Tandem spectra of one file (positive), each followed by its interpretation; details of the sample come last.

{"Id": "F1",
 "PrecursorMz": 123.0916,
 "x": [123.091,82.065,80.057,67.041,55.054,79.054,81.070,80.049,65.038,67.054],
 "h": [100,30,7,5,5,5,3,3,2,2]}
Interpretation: No confident match or formula. Retention 1013 s.

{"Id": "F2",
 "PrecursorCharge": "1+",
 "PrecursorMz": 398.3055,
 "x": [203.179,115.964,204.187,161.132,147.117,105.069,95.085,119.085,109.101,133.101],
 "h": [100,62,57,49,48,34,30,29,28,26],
 "assignment": ["C15H23+","","C15H24+•","C12H17+","C11H15+","C8H9+","C7H11+","C9H11+","C8H13+","C10H13+"]}
Interpretation: Ion formula C26H40NO2+; adduct and structure open. Estimated probability 0.93. Retention 877 s.

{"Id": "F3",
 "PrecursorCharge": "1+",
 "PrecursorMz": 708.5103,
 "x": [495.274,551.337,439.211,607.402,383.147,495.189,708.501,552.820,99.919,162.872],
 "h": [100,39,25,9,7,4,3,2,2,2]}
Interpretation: No annotation. Retention 918 s.

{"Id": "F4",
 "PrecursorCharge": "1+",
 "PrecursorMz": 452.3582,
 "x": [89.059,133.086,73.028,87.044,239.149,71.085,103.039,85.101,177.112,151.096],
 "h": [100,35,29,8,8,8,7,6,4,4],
 "assignment": ["C4H9O2+","C6H13O3+","C3H5O2+","C4H7O2+","C10H23O6+","C5H11+","C4H7O3+","C6H13+","",""]}
Interpretation: C23H50NO7+; most likely C23H46O7 as [M+NH4]+. No structure assigned. Estimated probability 0.93. Retention 887 s.
Candidates for C23H46O7 [M+NH4]+, with the chance of each: C=CCCCCCCCCCOCCOCCOCCOCCOCCOCCO (9%); CCCCCCCCCCCCC(=O)OCCOCCOCCOCCOCCO (in silico) (5%); something else (86%)

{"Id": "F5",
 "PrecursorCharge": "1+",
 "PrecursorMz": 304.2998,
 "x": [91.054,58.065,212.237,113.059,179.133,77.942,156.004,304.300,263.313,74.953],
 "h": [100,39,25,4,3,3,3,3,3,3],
 "assignment": ["C7H7+","C3H8N+","C14H30N+","","","","","C21H38N+ (precursor)","",""]}
Interpretation: [M]+ of C21H38N: Benzododecinium, CCCCCCCCCCCC[N+](C)(C)Cc1ccccc1, or an isomer much like it. Likely class: Benzene and substituted derivatives. Estimated probability 0.95. Retention 1051 s.
Candidates for C21H38N [M]+, with the chance of each: Benzododecinium, CCCCCCCCCCCC[N+](C)(C)Cc1ccccc1 (48%); something else (52%)

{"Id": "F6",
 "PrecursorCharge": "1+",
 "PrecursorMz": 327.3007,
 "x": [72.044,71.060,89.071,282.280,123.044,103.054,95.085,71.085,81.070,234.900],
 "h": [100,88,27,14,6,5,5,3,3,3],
 "assignment": ["C3H6NO+","C3H7N2+","C3H9N2O+","","C7H7O2+","C8H7+","C7H11+","","",""]}
Interpretation: C19H39N2O2+; most likely C19H38N2O2 as [M+H]+. No structure assigned. Estimated probability 0.93. Retention 829 s.
Candidates for C19H38N2O2 [M+H]+, with the chance of each: CCCCCCCCCCCCCCCC(=O)NCCNC=O (in silico) (7%); N-(3-amino-3-oxopropyl)hexadecanamide, CCCCCCCCCCCCCCCC(=O)NCCC(N)=O (4%); something else (89%)

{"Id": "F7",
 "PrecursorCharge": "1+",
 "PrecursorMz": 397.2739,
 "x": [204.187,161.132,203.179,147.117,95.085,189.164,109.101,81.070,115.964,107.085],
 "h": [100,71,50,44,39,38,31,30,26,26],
 "assignment": ["C15H24+•","C12H17+","C15H23+","C11H15+","C7H11+","C14H21+","C8H13+","C6H9+","","C8H11+"]}
Interpretation: Ion formula probably C26H37O3+. Estimated probability 0.78. Retention 872 s.

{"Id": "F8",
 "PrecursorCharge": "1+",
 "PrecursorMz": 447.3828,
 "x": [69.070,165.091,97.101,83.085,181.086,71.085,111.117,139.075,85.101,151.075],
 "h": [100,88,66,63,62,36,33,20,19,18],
 "assignment": ["C5H9+","C10H13O2+","C7H13+","C6H11+","C10H13O3+","C5H11+","C8H15+","C8H11O2+","C6H13+","C9H11O2+"]}
Interpretation: Ion formula probably C29H51O3+. Another ion of the same compound would help confirm this. Estimated probability 0.88. Retention 995 s.

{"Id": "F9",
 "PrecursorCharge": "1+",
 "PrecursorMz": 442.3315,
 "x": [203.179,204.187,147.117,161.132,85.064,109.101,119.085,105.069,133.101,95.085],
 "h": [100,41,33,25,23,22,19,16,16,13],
 "assignment": ["C15H23+","C15H24+•","C11H15+","C12H17+","C5H9O+","C8H13+","C9H11+","C8H9+","C10H13+","C7H11+"]}
Interpretation: C28H44NO3+; most likely C28H40O3 as [M+NH4]+. No structure assigned. Estimated probability 0.85. Retention 892 s.

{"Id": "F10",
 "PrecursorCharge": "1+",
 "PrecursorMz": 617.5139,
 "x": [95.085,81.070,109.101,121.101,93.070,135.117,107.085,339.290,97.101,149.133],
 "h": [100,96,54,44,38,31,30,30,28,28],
 "assignment": ["C7H11+","C6H9+","C8H13+","C9H13+","C7H9+","C10H15+","C8H11+","","C7H13+","C11H17+"]}
Interpretation: Ion formula probably C39H69O5+. Estimated probability 0.70. Retention 929 s.

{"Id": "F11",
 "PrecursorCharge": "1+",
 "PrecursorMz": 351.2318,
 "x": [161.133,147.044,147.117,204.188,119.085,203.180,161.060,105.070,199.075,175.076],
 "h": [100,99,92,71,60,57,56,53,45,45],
 "assignment": ["C12H17+","C9H7O2+","C11H15+","C15H24+•","C9H11+","C15H23+","C10H9O2+","C8H9+","C13H11O2+","C11H11O2+"]}
Interpretation: Ion formula probably C24H31O2+. Estimated probability 0.76. Retention 893 s.

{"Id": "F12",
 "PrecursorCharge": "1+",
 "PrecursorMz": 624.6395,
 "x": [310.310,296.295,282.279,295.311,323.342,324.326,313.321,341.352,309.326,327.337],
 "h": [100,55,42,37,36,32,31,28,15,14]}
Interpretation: No confident match or formula. Retention 1015 s.

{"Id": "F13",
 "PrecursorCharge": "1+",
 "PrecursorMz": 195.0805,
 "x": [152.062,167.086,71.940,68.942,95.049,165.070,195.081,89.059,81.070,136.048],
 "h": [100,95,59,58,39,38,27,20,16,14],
 "assignment": ["C12H8+•","C13H11+","","","C6H7O+","C13H9+","C14H11O+ (precursor)","","",""]}
Interpretation: Ion formula C14H11O+; adduct and structure open. Estimated probability 0.99. Retention 745 s.

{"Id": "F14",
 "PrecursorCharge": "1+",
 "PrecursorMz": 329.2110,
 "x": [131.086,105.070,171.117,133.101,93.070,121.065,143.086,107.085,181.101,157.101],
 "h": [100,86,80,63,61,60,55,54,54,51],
 "assignment": ["C10H11+","C8H9+","C13H15+","C10H13+","C7H9+","C8H9O+","C11H11+","C8H11+","C14H13+","C12H13+"]}
Interpretation: Ion formula C21H29O3+; adduct and structure open. Estimated probability 1.00. Retention 738 s.

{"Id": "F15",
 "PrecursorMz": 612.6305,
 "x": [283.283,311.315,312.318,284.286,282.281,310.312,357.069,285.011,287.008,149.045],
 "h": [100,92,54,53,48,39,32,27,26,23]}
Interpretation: Unknown. Retention 1046 s.

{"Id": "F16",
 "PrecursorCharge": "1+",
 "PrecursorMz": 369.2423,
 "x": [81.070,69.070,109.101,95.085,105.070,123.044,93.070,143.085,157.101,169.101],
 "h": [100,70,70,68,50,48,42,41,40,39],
 "assignment": ["C6H9+","C5H9+","C8H13+","C7H11+","C8H9+","","C7H9+","C11H11+","C12H13+","C13H13+"]}
Interpretation: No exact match. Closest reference: cholic acid, CC(CCC(=O)O)C1CCC2C3C(O)CC4CC(O)CCC4(C)C3CC(O)C12C ([M+H-2H2O]+ 373.2737), shifted by -4.0313 (-H4). Ion formula C24H33O3+. The formula is firmer than the structure. Retention 740 s.

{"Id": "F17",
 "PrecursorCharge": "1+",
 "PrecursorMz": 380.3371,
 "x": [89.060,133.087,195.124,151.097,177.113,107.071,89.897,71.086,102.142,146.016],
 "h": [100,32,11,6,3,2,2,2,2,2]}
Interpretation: Ion formula C20H46NO5+; adduct and structure open. Another ion of the same compound would help confirm this. Estimated probability 0.96. Retention 1004 s.

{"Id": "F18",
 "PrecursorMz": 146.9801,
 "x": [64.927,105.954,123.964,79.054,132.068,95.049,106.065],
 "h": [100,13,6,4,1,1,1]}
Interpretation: Unassigned. Retention 986 s.

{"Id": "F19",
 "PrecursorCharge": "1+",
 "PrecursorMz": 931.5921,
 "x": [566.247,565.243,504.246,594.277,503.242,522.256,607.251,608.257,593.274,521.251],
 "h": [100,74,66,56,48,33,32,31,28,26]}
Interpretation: No confident match or formula. Retention 1011 s.

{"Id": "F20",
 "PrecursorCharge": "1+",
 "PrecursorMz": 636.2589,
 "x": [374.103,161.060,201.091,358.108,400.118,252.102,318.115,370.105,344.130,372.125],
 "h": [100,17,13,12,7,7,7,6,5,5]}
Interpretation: No confident match or formula. Retention 726 s.

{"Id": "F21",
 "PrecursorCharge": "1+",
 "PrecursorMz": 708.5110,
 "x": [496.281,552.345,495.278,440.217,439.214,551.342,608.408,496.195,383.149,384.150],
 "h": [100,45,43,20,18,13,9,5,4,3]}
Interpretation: Unassigned. Retention 967 s.

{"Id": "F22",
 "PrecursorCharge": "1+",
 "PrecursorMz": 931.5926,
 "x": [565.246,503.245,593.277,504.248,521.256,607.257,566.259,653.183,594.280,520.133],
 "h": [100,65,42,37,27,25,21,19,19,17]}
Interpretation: Not annotated. Retention 1004 s.

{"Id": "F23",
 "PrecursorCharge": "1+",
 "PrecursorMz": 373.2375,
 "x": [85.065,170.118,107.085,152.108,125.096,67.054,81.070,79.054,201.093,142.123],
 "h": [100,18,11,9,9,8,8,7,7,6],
 "assignment": ["C5H9O+","","C8H11+","","C8H13O+","C5H7+","C6H9+","C6H7+","",""]}
Interpretation: Ion formula C23H33O4+; adduct and structure open. Estimated probability 0.91. Retention 746 s.

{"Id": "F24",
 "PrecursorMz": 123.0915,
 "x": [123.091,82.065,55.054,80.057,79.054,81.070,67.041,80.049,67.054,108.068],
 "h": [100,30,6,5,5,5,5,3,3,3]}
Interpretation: No confident match or formula. Retention 925 s.

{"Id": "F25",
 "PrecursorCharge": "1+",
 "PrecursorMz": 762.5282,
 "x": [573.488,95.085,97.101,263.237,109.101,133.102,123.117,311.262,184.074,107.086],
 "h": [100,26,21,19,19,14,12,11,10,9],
 "assignment": ["C37H65O4+","C7H11+","C7H13+","C18H31O+","C8H13+","C10H13+","C9H15+","","","C8H11+"]}
Interpretation: phosphatidylglycerol (or its isomer BMP); PG 34:3; C40H73O10P; [M+NH4]+. Retention 851 s.

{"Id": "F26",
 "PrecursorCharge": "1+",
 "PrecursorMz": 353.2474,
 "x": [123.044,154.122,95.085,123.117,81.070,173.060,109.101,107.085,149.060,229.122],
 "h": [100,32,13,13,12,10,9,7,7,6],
 "assignment": ["C7H7O2+","","C7H11+","C9H15+","C6H9+","C11H9O2+","C8H13+","C8H11+","C9H9O2+","C15H17O2+"]}
Interpretation: Ion formula C24H33O2+; adduct and structure open. Estimated probability 0.99. Retention 785 s.

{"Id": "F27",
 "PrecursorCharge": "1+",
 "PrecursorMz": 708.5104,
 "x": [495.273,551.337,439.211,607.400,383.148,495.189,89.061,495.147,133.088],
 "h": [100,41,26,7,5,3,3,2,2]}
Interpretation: Unassigned. Retention 985 s.

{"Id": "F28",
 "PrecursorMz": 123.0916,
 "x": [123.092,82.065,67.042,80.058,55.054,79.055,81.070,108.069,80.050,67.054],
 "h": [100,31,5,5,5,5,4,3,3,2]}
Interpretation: No annotation. Retention 950 s.

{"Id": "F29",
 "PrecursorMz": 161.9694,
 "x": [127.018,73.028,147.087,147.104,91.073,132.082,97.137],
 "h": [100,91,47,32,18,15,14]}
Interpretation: No annotation. Retention 918 s.

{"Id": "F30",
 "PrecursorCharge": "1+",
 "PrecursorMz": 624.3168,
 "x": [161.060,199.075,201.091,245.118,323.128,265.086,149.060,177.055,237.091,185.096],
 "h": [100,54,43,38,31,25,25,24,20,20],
 "assignment": ["C10H9O2+","C13H11O2+","C13H13O2+","C15H17O3+","C20H19O4+","C17H13O3+","C9H9O2+","C10H9O3+","C16H13O2+","C13H13O+"]}
Interpretation: Ion formula C35H46NO9+; adduct and structure open. Estimated probability 0.91. Retention 799 s.

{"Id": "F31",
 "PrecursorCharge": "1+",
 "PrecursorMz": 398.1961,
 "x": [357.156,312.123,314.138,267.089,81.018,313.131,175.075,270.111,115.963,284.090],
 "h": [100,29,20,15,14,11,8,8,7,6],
 "assignment": ["C20H23NO5+•","C18H18NO4+","C18H20NO4+","C16H13NO3+•","CH5O4+","C18H19NO4+•","C11H11O2+","C16H16NO3+","",""]}
Interpretation: Ion formula probably C23H28NO5+. Estimated probability 0.52. Retention 712 s.
Candidates for C23H27NO5 [M+H]+, with the chance of each: Octaverine, CCOc1cc(-c2nccc3cc(OC)c(OC)cc23)cc(OCC)c1OCC (29%); something else (71%)

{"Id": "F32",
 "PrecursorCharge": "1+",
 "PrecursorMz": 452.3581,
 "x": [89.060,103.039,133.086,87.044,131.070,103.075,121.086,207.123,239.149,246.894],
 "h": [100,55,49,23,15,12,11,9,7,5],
 "assignment": ["C4H9O2+","C4H7O3+","C6H13O3+","C4H7O2+","C6H11O3+","C5H11O2+","C5H13O3+","C9H19O5+","C10H23O6+",""]}
Interpretation: C23H50NO7+; most likely C23H46O7 as [M+NH4]+. No structure assigned. Estimated probability 0.93. Retention 854 s.
Candidates for C23H46O7 [M+NH4]+, with the chance of each: C=CCCCCCCCCCOCCOCCOCCOCCOCCOCCO (11%); CCCCCCCCCCCCC(=O)OCCOCCOCCOCCOCCO (in silico) (5%); something else (84%)

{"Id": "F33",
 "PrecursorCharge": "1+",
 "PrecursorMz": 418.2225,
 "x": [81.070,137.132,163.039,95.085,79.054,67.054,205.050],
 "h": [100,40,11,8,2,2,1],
 "assignment": ["C6H9+","C10H17+","C9H7O3+","C7H11+","","",""]}
Interpretation: Ion formula C23H32NO6+; adduct and structure open. Likely class: Cinnamic acids and derivatives. Estimated probability 0.99. Retention 795 s.

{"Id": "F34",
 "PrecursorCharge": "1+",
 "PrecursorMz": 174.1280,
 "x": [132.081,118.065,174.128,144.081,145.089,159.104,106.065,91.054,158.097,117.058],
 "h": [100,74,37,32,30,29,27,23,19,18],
 "assignment": ["C9H10N+","C8H8N+","C12H16N+ (precursor)","C10H10N+","C10H11N+•","C11H13N+•","C7H8N+","C7H7+","C11H12N+","C8H7N+•"]}
Interpretation: C12H16N+; most likely C12H15N as [M+H]+. No structure assigned. Estimated probability 0.78. Retention 789 s.
Candidates for C12H15N [M+H]+, with the chance of each: 2,2,4-Trimethyl-1,2-dihydroquinoline, CC1=CC(C)(C)Nc2ccccc21 (44%); 2,2,3-trimethyl-1H-quinoline, CC1=Cc2ccccc2NC1(C)C (6%); something else (50%)

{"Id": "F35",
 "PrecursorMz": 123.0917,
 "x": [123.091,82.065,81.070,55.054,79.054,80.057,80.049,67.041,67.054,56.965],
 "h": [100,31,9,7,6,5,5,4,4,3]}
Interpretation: Unassigned. Retention 872 s.

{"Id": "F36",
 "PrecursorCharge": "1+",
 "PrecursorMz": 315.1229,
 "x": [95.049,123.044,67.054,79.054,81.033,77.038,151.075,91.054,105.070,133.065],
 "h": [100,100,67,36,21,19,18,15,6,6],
 "assignment": ["C6H7O+","C7H7O2+","C5H7+","C6H7+","C5H5O+","C6H5+","C9H11O2+","C7H7+","C8H9+","C9H9O+"]}
Interpretation: C18H19O5+; most likely C18H18O5 as [M+H]+. No structure assigned. Estimated probability 0.93. Retention 723 s.

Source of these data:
Source: Piper
MS platform: Orbitrap ID-X
Preparation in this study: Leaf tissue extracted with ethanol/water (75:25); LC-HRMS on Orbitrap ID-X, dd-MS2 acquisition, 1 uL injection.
Material: leaf
Method: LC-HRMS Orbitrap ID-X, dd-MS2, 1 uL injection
Extract: ethanol/water 75:25
Data set: Piper Plants LC-HRMS Screening
